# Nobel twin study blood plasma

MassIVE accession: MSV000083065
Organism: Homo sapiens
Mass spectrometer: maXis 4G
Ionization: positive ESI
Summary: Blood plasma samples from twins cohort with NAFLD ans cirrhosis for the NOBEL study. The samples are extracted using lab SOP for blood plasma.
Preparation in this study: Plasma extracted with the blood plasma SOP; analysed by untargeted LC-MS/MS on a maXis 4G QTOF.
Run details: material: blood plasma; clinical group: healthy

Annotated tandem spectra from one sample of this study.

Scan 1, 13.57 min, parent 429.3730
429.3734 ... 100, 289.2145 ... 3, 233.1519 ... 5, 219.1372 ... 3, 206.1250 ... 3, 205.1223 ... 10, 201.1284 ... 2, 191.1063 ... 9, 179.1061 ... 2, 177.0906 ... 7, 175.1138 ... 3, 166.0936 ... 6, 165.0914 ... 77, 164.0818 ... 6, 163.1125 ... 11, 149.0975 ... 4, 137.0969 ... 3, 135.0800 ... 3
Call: Composition C29H49O2+; not identified further. Estimated probability 0.99.
Chance of each structure: Cc1c(C)c2c(c(C)c1O)C=CC(C)(CCCC(C)CCCC(C)CCCC(C)C)O2 as [M+H]+, p=0.12 | Tocopherylquinone, CC1=C(C)C(=O)C(CCC(C)(O)CCCC(C)CCCC(C)CCCC(C)C)=C(C)C1=O as [M+H-H2O]+, p=0.09 | Cc1c(C)c2c(c(C)c1O)CCC(C)(CCCC(C)CCCC(C)CCCC(C)(C)O)O2 as [M+H-H2O]+, p=0.04 | 13-hydroxy-alpha-tocopherol, Cc1c(C)c2c(c(C)c1O)CCC(C)(CCCC(C)CCCC(C)CCCC(C)CO)O2 as [M+H-H2O]+, p=0.03 | none of these, p=0.72

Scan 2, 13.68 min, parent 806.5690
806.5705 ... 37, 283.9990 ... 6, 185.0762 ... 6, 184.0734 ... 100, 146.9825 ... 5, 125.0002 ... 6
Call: C46H81NO8P+; most likely C46H80NO8P as [M+H]+. No structure assigned. Likely class: Glycerophospholipids. Estimated probability 0.93.

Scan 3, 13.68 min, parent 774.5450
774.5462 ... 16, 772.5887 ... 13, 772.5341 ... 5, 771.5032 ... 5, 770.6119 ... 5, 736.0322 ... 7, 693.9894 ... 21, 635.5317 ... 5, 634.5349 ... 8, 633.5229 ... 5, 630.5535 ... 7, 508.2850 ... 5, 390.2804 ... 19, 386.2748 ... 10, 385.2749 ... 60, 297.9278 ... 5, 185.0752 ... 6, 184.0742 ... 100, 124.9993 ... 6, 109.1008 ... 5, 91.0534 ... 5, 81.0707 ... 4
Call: Composition C45H77NO7P+; not identified further. Likely class: Glycerophospholipids. Estimated probability 0.94.

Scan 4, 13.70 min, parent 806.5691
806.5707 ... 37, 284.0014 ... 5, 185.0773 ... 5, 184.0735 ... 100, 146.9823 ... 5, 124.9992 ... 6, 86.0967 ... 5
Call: C46H81NO8P+; most likely C46H80NO8P as [M+H]+. No structure assigned. Likely class: Glycerophospholipids. Estimated probability 0.92.

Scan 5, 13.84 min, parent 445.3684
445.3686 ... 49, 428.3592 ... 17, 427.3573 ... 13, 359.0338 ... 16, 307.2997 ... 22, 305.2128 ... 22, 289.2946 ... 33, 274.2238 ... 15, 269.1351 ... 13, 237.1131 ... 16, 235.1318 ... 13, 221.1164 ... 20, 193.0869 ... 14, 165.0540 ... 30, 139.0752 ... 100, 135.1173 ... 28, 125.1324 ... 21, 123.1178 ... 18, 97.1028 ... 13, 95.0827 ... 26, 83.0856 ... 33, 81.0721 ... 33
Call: Composition C29H49O3+; not identified further. Estimated probability 0.91.

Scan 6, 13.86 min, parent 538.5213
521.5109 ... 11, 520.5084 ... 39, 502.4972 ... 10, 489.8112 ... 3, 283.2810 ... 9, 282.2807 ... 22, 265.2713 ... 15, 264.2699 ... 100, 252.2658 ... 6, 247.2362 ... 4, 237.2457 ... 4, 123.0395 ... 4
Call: Lipid: Cer 18:1;O2/16:0 (C34H67NO3, [M+H]+).

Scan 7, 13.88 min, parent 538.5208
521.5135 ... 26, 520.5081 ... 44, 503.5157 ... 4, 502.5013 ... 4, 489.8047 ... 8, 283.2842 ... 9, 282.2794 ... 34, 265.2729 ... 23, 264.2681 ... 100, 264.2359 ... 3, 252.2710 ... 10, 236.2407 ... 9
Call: Level 3: Cer 18:1;O2/16:0 | C34H67NO3 | [M+H]+. Double-bond positions are not determined.

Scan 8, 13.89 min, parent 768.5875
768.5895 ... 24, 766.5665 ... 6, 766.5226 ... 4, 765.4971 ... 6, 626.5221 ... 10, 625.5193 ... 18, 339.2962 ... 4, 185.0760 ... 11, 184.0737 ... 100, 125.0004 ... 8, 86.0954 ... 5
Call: Level 3: PC O-36:4 | C44H82NO7P | [M+H]+.

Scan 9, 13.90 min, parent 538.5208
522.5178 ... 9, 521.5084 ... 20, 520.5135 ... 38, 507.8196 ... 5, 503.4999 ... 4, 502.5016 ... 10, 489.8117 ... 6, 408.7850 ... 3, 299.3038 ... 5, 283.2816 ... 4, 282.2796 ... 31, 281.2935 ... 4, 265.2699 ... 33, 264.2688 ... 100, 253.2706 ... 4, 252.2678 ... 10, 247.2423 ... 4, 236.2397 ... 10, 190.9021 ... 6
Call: Lipid: Cer 18:1;O2/16:0 (C34H67NO3, [M+H]+). Double-bond positions are not determined.

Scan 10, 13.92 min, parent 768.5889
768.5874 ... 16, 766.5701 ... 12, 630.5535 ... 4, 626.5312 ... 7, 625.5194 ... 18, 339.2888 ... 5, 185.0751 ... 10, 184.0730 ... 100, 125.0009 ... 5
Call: ether phosphatidylcholine; PC O-36:4; C44H82NO7P; [M+H]+. Only the total of carbons and double bonds is known.

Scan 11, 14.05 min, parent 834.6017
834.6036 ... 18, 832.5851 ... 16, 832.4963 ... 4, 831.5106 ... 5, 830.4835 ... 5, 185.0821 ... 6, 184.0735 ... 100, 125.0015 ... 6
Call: Fragments are those of a phosphatidylcholine. Mass fits PC 40:6, C48H84NO8P, as [M+H]+. Only the total of carbons and double bonds is known.

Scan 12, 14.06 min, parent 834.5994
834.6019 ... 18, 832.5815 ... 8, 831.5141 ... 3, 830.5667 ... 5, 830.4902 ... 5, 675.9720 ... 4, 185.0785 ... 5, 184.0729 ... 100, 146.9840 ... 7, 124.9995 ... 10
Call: Lipid PC 40:6 (C48H84NO8P, [M+H]+); chains and positions are not fixed. Estimated probability 0.92.

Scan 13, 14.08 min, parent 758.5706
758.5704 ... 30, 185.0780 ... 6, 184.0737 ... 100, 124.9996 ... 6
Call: PC 34:2, C42H80NO8P, [M+H]+; phosphatidylcholine by its class-specific fragments. Sum composition; the individual chains are not resolved.

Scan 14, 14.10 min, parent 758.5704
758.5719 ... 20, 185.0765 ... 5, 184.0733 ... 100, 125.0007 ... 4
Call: [M+H]+ of PC 34:2, C42H80NO8P (rule-based lipid annotation).

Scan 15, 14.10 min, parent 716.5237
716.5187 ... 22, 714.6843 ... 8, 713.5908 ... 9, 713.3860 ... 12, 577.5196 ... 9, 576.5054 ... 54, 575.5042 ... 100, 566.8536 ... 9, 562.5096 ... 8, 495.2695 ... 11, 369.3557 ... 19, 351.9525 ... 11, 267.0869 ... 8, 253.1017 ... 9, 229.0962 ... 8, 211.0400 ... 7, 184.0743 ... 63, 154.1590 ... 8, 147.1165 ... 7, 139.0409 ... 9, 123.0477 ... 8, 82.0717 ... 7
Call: Composition C39H75NO8P+; not identified further. Estimated probability 0.99.

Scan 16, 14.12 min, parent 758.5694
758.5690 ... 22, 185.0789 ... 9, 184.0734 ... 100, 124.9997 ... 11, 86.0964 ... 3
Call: [M+H]+ of PC 34:2, C42H80NO8P (rule-based lipid annotation).

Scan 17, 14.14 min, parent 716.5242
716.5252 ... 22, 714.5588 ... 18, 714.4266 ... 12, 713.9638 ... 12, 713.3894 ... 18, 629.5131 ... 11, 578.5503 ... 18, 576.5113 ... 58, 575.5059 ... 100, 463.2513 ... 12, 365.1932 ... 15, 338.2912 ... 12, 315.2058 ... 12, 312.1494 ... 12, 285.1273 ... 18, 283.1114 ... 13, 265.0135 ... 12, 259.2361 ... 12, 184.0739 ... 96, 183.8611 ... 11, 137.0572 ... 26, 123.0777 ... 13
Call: Composition C39H75NO8P+; not identified further. Likely class: Glycerophospholipids. Estimated probability 0.99.

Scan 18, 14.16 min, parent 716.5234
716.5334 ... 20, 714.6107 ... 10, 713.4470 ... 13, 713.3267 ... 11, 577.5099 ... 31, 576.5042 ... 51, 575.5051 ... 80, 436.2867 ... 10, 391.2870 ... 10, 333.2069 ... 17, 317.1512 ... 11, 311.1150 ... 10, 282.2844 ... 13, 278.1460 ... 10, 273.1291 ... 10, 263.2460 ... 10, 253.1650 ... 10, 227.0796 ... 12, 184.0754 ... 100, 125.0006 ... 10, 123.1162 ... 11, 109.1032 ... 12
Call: Composition C39H75NO8P+; not identified further. Likely class: Glycerophospholipids. Estimated probability 0.99.

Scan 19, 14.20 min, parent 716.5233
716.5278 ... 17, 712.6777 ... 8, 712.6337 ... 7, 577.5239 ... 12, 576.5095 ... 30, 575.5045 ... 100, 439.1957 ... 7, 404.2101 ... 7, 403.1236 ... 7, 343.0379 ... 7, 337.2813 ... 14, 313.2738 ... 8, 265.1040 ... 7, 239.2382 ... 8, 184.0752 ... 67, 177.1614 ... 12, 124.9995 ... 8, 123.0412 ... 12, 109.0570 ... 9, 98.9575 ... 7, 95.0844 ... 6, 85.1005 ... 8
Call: Composition C39H75NO8P+; not identified further. Likely class: Glycerophospholipids. Estimated probability 1.00.

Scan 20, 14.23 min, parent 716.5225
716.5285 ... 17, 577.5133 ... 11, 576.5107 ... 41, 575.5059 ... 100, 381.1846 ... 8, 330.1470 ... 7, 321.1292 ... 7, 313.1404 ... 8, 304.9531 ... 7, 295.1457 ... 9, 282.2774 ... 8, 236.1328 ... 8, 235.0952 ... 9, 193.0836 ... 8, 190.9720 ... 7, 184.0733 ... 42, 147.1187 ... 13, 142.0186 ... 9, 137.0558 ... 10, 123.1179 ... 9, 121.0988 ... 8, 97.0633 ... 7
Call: Composition C39H75NO8P+; not identified further. Likely class: Glycerophospholipids. Estimated probability 0.99.

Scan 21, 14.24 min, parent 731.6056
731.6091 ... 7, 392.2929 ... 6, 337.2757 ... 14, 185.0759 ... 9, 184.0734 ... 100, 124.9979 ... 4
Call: Fragments are those of a sphingomyelin. Mass fits SM 36:1;O2, C41H83N2O6P, as [M+H]+.

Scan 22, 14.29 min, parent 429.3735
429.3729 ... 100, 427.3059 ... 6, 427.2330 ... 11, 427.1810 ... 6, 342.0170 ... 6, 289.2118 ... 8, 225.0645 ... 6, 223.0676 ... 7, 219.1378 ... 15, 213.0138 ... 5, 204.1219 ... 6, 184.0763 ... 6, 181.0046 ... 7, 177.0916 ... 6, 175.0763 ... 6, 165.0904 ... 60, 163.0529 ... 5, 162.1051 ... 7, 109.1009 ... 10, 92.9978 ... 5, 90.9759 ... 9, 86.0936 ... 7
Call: Composition C29H49O2+; not identified further. Estimated probability 0.90.

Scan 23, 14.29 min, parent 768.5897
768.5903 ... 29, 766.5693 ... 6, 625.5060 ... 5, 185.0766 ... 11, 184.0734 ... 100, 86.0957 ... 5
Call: Level 3: PC O-36:4 | C44H82NO7P | [M+H]+.

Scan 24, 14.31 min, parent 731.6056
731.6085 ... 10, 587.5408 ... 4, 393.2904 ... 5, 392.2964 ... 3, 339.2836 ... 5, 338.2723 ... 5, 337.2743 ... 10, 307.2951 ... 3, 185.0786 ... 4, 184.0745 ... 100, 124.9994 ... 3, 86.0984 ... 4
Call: Fragments are those of a sphingomyelin. Mass fits SM 36:1;O2, C41H83N2O6P, as [M+H]+.

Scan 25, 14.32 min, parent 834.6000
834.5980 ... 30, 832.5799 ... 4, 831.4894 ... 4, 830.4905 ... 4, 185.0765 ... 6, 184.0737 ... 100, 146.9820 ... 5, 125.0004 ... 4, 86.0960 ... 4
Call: Lipid PC 40:6 (C48H84NO8P, [M+H]+); chains and positions are not fixed. Estimated probability 0.95.
